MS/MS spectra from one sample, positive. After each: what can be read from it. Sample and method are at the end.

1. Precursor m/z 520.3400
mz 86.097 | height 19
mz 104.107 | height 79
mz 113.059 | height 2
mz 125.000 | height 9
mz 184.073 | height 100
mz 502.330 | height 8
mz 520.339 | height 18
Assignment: Fragments are those of a lysophosphatidylcholine. Mass fits LPC 18:2, C26H50NO7P, as [M+H]+. Elutes at 302 s.
Peaks: 520.339 C26H51NO7P+ precursor; 502.330 C26H49NO6P+ (loss of H2O); 184.073 C5H15NO4P+; 125.000 C2H6O4P+; 104.107 C5H14NO+; 86.097 C5H12N+

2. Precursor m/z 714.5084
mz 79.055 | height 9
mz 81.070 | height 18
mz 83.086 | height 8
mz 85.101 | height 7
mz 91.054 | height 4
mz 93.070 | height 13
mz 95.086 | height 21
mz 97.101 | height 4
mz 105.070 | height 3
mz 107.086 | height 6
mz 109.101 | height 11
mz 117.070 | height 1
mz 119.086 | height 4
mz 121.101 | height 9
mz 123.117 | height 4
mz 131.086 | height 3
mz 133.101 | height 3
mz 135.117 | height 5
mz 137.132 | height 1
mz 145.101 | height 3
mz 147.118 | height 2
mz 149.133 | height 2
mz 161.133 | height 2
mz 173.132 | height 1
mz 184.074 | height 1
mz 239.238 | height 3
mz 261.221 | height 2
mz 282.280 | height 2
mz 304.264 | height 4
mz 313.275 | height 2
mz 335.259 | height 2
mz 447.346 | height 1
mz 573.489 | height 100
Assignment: Lipid: PE 34:3 (C39H72NO8P, [M+H]+). Elutes at 303 s.
Peaks: 573.489 C37H65O4+ (loss of C2H8NO4P); 304.264 C20H34NO+; 135.117 C10H15+; 123.117 C9H15+; 121.101 C9H13+; 109.101 C8H13+; 107.086 C8H11+; 97.101 C7H13+; 95.086 C7H11+; 93.070 C7H9+; 91.054 C7H7+; 85.101 C6H13+; 83.086 C6H11+; 81.070 C6H9+; 79.055 C6H7+

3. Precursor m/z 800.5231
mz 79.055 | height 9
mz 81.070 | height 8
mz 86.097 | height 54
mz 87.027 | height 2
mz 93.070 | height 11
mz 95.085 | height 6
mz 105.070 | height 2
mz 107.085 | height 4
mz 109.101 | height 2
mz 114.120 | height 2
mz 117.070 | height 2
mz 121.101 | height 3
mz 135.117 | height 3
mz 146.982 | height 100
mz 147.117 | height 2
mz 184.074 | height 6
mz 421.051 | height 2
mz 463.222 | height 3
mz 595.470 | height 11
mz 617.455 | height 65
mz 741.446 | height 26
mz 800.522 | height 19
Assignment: Likely formula C44H76NO8P ([M+Na]+, ion C44H76NNaO8P+). Class: Glycerophospholipids. Elutes at 304 s.
Peaks: 800.522 C44H76NNaO8P+ precursor; 741.446 C41H67NaO8P+ (loss of C3H9N); 146.982 C2H5NaO4P+; 95.085 C7H11+; 93.070 C7H9+; 86.097 C5H12N+; 81.070 C6H9+; 79.055 C6H7+

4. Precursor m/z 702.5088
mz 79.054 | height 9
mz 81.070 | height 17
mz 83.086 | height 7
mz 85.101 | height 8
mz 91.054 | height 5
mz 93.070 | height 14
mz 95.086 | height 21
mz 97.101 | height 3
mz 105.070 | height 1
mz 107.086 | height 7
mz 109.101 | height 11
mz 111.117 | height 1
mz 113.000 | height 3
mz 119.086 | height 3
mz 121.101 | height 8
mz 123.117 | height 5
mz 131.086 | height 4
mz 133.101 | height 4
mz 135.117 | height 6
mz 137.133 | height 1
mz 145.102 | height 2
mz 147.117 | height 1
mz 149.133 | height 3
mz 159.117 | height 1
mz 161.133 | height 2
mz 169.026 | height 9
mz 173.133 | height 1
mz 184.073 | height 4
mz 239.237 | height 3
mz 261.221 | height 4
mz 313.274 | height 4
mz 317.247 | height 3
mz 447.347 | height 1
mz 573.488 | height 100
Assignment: Ion formula C38H73NO8P+; adduct and structure open. Class: Glycerophospholipids. Elutes at 305 s.
Peaks: 573.488 C37H65O4+ (loss of CH8NO4P); 313.274 C19H37O3+; 169.026 C4H10O5P+; 135.117 C10H15+; 133.101 C10H13+; 123.117 C9H15+; 121.101 C9H13+; 109.101 C8H13+; 107.086 C8H11+; 95.086 C7H11+; 93.070 C7H9+; 91.054 C7H7+; 85.101 C6H13+; 83.086 C6H11+; 81.070 C6H9+; 79.054 C6H7+

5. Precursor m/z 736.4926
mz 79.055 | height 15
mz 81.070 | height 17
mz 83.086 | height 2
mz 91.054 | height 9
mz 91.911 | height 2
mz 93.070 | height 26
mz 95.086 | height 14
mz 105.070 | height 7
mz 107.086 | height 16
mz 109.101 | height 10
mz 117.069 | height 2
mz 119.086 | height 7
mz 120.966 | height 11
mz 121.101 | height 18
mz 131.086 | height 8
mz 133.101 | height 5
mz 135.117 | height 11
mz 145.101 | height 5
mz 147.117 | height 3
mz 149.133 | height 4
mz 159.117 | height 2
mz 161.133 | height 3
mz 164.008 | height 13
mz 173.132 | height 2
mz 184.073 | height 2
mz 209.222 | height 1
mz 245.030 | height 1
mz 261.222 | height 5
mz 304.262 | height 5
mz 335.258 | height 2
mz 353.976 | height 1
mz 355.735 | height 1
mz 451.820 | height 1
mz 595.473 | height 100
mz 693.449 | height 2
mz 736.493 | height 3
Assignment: [M+H]+ of PE 36:6, C41H70NO8P (rule-based lipid annotation). Elutes at 305 s.
Peaks: 736.493 C41H71NO8P+ precursor; 595.473 C39H63O4+ (loss of C2H8NO4P); 304.262 C20H34NO+; 261.222 C18H29O+; 149.133 C11H17+; 145.101 C11H13+; 135.117 C10H15+; 133.101 C10H13+; 131.086 C10H11+; 121.101 C9H13+; 119.086 C9H11+; 109.101 C8H13+; 107.086 C8H11+; 105.070 C8H9+; 95.086 C7H11+; 93.070 C7H9+; 91.054 C7H7+; 81.070 C6H9+; 79.055 C6H7+

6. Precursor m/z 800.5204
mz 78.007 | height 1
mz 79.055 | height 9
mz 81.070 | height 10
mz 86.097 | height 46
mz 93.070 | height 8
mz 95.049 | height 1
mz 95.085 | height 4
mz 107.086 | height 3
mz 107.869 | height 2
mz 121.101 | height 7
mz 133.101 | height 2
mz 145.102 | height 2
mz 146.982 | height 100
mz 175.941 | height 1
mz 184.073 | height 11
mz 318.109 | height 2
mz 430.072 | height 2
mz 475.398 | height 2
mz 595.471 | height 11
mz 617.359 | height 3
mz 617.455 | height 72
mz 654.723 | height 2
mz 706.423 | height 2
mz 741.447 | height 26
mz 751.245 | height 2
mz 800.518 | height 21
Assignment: Likely formula C44H76NO8P ([M+Na]+, ion C44H76NNaO8P+). Class: Glycerophospholipids. Elutes at 306 s.
Peaks: 800.518 C44H76NNaO8P+ precursor; 741.447 C41H67NaO8P+ (loss of C3H9N); 146.982 C2H5NaO4P+; 121.101 C9H13+; 93.070 C7H9+; 86.097 C5H12N+; 81.070 C6H9+; 79.055 C6H7+

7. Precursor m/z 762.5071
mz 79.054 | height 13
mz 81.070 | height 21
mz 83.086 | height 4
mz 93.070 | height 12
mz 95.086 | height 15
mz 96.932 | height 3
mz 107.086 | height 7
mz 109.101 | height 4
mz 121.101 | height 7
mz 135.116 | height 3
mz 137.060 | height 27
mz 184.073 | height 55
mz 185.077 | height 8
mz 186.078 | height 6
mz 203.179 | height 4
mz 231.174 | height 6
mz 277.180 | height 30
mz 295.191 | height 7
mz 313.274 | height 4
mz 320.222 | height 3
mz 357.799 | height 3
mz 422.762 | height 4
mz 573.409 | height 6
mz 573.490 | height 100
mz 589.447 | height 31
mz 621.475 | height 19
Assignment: Level 4: C43H73NO8P+. Elutes at 306 s.
Peaks: 573.490 C37H65O4+ (loss of C6H8NO4P); 573.409 C35H58O4P+ (loss of C8H15NO4); 313.274 C19H37O3+; 295.191 C17H27O4+; 277.180 C17H25O3+; 231.174 C16H23O+; 203.179 C15H23+; 184.073 C5H15NO4P+; 137.060 C8H9O2+; 121.101 C9H13+; 109.101 C8H13+; 107.086 C8H11+; 95.086 C7H11+; 93.070 C7H9+; 83.086 C6H11+; 81.070 C6H9+; 79.054 C6H7+

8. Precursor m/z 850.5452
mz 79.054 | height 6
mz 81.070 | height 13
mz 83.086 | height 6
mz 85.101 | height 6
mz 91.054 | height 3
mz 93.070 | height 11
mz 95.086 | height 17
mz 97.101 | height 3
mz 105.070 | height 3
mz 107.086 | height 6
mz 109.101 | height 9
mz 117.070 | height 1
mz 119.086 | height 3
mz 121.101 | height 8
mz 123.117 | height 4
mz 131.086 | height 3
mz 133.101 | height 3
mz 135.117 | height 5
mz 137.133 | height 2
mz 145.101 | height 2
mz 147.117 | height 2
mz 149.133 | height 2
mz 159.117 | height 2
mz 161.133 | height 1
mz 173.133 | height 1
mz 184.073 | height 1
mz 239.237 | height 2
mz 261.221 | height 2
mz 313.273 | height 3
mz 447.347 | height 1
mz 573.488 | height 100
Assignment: Fragments are those of a phosphatidylinositol. Mass fits PI 34:3, C43H77O13P, as [M+NH4]+. Elutes at 307 s.
Peaks: 573.488 C37H65O4+; 135.117 C10H15+; 123.117 C9H15+; 121.101 C9H13+; 109.101 C8H13+; 107.086 C8H11+; 95.086 C7H11+; 93.070 C7H9+; 85.101 C6H13+; 83.086 C6H11+; 81.070 C6H9+; 79.054 C6H7+

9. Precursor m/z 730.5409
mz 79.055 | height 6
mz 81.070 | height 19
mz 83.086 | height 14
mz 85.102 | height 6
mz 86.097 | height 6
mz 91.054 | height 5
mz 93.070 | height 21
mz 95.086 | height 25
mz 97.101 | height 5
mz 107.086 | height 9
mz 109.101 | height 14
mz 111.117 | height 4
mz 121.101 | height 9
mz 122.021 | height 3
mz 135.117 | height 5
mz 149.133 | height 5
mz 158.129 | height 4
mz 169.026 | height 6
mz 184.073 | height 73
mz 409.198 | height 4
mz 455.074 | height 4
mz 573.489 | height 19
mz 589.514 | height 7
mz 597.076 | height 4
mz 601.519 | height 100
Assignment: Ion formula C40H77NO8P+; adduct and structure open. Class: Glycerophospholipids. Elutes at 308 s.
Peaks: 601.519 C39H69O4+ (loss of CH8NO4P); 573.489 C37H65O4+ (loss of C3H12NO4P); 409.198 C18H34O8P+; 184.073 C5H15NO4P+; 169.026 C4H10O5P+; 149.133 C11H17+; 135.117 C10H15+; 121.101 C9H13+; 111.117 C8H15+; 109.101 C8H13+; 107.086 C8H11+; 97.101 C7H13+; 95.086 C7H11+; 93.070 C7H9+; 91.054 C7H7+; 86.097 C5H12N+; 85.102 C6H13+; 83.086 C6H11+; 81.070 C6H9+; 79.055 C6H7+

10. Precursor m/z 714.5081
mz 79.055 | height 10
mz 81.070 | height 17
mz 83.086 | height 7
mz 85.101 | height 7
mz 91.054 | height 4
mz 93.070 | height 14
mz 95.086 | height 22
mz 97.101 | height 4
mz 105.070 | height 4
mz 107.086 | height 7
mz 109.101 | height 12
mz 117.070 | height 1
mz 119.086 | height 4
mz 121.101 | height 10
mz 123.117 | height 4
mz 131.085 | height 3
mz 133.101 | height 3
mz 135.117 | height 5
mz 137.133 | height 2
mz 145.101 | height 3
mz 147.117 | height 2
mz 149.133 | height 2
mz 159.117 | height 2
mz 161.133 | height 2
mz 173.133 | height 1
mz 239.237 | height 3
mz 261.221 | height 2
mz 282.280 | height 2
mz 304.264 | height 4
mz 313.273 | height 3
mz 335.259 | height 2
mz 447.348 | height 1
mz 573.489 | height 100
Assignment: PE 34:3, C39H72NO8P, [M+H]+; phosphatidylethanolamine by its class-specific fragments. Elutes at 308 s.
Peaks: 573.489 C37H65O4+ (loss of C2H8NO4P); 304.264 C20H34NO+; 135.117 C10H15+; 123.117 C9H15+; 121.101 C9H13+; 119.086 C9H11+; 109.101 C8H13+; 107.086 C8H11+; 97.101 C7H13+; 95.086 C7H11+; 93.070 C7H9+; 91.054 C7H7+; 85.101 C6H13+; 83.086 C6H11+; 81.070 C6H9+; 79.055 C6H7+

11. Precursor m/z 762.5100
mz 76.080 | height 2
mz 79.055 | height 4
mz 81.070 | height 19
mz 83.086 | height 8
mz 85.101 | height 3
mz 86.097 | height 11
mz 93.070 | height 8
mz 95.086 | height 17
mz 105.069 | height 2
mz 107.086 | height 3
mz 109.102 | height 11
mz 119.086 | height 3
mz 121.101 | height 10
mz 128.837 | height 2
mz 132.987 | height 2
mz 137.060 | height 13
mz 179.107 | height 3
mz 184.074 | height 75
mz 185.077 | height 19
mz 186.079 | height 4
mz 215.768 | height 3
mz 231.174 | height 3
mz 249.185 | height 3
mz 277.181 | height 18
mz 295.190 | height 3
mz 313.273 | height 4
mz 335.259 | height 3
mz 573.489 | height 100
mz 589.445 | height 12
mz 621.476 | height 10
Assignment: Precursor ion composition C43H73NO8P+; no structure assigned. Elutes at 310 s.
Peaks: 573.489 C37H65O4+ (loss of C6H8NO4P); 277.181 C17H25O3+; 184.074 C5H15NO4P+; 137.060 C8H9O2+; 121.101 C9H13+; 109.102 C8H13+; 95.086 C7H11+; 93.070 C7H9+; 86.097 C5H12N+; 83.086 C6H11+; 81.070 C6H9+; 79.055 C6H7+

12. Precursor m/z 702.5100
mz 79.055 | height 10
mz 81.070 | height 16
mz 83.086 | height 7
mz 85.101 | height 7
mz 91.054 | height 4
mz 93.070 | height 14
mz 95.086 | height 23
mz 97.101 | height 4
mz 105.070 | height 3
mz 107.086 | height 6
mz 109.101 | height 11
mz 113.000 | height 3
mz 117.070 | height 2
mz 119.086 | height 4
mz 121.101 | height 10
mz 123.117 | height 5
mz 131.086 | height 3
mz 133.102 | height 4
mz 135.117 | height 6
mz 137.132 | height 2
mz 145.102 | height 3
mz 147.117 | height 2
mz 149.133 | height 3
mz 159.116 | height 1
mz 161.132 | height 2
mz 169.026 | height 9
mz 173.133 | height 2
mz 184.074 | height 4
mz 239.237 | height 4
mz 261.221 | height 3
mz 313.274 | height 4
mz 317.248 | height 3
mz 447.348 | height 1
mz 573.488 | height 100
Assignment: Ion formula C38H73NO8P+; adduct and structure open. Class: Glycerophospholipids. Elutes at 311 s.
Peaks: 573.488 C37H65O4+ (loss of CH8NO4P); 169.026 C4H10O5P+; 135.117 C10H15+; 133.102 C10H13+; 123.117 C9H15+; 121.101 C9H13+; 119.086 C9H11+; 109.101 C8H13+; 107.086 C8H11+; 97.101 C7H13+; 95.086 C7H11+; 93.070 C7H9+; 91.054 C7H7+; 85.101 C6H13+; 83.086 C6H11+; 81.070 C6H9+; 79.055 C6H7+

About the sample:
Species: Cucumis melo
Mass spectrometer: Q Exactive
Preparation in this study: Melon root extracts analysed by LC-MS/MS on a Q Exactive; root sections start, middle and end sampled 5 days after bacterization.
Sample metadata: time: 5 days; material: root, middle section
Study: bacterized roots
Tags: Bacterized melon roots
